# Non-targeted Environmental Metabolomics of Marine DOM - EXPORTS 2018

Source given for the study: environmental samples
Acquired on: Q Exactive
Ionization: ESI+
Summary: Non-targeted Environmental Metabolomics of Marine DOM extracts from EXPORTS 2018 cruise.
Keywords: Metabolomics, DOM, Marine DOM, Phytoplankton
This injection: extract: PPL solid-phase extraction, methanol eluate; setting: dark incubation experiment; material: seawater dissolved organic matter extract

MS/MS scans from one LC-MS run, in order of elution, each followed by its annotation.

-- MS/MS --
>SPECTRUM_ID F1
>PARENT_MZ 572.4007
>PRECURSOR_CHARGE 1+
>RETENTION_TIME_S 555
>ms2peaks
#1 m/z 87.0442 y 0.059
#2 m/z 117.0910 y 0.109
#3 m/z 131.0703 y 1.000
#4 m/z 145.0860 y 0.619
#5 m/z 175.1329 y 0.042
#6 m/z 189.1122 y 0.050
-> Likely formula C27H54O11 ([M+NH4]+, ion C27H58NO11+).

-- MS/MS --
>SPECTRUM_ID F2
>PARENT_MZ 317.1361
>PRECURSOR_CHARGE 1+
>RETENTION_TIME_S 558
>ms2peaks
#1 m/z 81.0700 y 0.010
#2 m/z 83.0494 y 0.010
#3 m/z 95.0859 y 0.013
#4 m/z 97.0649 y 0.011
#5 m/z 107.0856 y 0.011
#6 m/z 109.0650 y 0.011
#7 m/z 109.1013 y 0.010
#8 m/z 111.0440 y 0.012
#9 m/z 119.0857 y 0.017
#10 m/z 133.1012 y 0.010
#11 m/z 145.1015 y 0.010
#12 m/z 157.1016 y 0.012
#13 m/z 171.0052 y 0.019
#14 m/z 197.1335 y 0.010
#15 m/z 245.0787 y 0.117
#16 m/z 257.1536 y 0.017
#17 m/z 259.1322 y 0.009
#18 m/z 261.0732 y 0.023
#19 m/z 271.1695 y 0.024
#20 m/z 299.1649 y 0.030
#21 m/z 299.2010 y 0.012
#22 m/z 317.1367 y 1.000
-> Likely formula C16H22O5 ([M+Na]+, ion C16H22NaO5+).

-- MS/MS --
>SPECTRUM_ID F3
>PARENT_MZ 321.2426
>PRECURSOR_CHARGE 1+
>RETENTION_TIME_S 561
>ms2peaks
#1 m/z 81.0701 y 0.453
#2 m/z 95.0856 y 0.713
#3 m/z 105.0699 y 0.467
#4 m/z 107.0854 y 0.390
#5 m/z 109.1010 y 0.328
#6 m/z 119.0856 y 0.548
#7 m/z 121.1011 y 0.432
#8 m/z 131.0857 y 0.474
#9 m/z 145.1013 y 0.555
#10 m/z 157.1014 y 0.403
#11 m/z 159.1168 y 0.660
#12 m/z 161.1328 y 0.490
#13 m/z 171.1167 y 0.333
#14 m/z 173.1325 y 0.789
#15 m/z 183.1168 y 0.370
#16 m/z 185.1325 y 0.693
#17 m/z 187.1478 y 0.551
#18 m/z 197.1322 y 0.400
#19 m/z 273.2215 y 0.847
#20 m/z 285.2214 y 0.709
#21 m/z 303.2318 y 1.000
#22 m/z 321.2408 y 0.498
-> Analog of 17beta-hydroxy-5beta-estran-3-one (CC12CCC3C4CCC(=O)CC4CCC3C1CCC2O); mass difference +44.0262, +C2H4O. 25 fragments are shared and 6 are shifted. That gives C20H32O3 ([M+H]+). The scaffold is a hypothesis.

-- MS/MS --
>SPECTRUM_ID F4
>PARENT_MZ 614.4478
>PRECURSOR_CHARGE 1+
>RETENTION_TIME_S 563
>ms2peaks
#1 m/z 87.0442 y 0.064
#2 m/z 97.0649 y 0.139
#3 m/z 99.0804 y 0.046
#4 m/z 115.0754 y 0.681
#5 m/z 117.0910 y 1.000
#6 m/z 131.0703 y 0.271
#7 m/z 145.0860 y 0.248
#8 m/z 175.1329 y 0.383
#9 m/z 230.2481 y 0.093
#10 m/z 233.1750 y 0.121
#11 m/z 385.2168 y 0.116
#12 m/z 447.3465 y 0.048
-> Likely formula C30H60O11 ([M+NH4]+, ion C30H64NO11+). Likely class: Organooxygen compounds.
Structure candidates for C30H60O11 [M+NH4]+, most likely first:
- CC(O)COC(C)COC(C)COC(C)COC(C)COC(C)COC(C)COC(C)COC(C)COCC1CO1 (in silico), p=0.14
- CC(CO)OCC(C)OCC(C)OCC(C)OCC(C)OCC(C)OCC(C)OCC(C)OCC(C)OCC1CO1 (in silico), p=0.03
- not listed, p=0.83

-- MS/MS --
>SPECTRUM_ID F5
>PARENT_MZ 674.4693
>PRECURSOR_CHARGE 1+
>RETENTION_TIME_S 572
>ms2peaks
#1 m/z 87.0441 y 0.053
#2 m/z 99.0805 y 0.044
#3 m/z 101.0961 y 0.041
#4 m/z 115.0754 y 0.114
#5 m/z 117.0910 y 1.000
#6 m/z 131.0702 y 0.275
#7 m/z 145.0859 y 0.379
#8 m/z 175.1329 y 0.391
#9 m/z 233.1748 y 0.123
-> Likely formula C32H64O13 ([M+NH4]+, ion C32H68NO13+).
